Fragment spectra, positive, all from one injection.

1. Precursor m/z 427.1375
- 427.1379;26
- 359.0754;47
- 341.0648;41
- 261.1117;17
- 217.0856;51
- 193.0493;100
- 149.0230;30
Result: Ion formula probably C23H23O8+. Confidence 0.82. RT 664 s.

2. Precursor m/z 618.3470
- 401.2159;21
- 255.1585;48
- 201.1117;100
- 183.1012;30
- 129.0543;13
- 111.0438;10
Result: [M+NH4]+ of C30H48O12: (AA-BD)3 cyclic, O=C1CCCCC(=O)OCCCCOC(=O)CCCCC(=O)OCCCCOC(=O)CCCCC(=O)OCCCCO1, or an isomer much like it. Confidence 0.92. RT 692 s.
Possible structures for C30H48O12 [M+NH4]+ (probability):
(AA-BD)3 cyclic, O=C1CCCCC(=O)OCCCCOC(=O)CCCCC(=O)OCCCCOC(=O)CCCCC(=O)OCCCCO1 (0.41)
none of these (0.59)

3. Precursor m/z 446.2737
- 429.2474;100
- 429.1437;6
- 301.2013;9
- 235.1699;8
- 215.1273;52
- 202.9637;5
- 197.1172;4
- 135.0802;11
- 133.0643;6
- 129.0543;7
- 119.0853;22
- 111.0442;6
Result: The ion is C22H40NO8+. Confidence 1.00. RT 704 s.

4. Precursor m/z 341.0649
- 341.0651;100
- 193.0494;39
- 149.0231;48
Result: The ion is C18H13O7+. Class: Carboxylic acids and derivatives. Confidence 0.99. RT 725 s.

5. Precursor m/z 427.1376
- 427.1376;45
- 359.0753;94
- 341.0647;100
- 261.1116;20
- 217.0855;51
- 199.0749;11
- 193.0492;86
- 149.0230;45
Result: Ion formula probably C23H23O8+. Confidence 0.82. RT 726 s.

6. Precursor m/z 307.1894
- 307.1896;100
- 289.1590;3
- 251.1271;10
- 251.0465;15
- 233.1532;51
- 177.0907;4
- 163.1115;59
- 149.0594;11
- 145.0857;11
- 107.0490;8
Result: The ion is C18H27O4+. Confidence 0.94. RT 730 s.

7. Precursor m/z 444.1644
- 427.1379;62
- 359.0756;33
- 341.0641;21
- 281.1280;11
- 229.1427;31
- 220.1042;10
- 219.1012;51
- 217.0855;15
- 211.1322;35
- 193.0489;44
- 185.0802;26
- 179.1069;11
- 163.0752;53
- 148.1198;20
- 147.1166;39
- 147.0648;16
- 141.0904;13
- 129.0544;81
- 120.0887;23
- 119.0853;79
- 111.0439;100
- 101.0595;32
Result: C23H26NO8+; most likely C23H22O8 as [M+NH4]+. No structure assigned. Confidence 0.97. RT 745 s.

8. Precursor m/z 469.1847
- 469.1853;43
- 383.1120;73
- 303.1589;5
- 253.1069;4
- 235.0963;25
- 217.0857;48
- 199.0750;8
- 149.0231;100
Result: Ion formula probably C26H29O8+. Confidence 0.58. RT 758 s.

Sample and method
Organism: Homo sapiens
Acquired on: LTQ Orbitrap Velos
Study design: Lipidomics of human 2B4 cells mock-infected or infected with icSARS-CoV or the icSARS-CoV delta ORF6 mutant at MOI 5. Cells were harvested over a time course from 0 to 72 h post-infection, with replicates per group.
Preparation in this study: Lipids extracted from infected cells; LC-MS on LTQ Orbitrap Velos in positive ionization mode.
Sample metadata: treatment: mock infection; time: 0 h post-infection; dose: MOI 5; method: lipidomics, positive ionization, LTQ Orbitrap Velos; strain: 2B4; material: cells
Title: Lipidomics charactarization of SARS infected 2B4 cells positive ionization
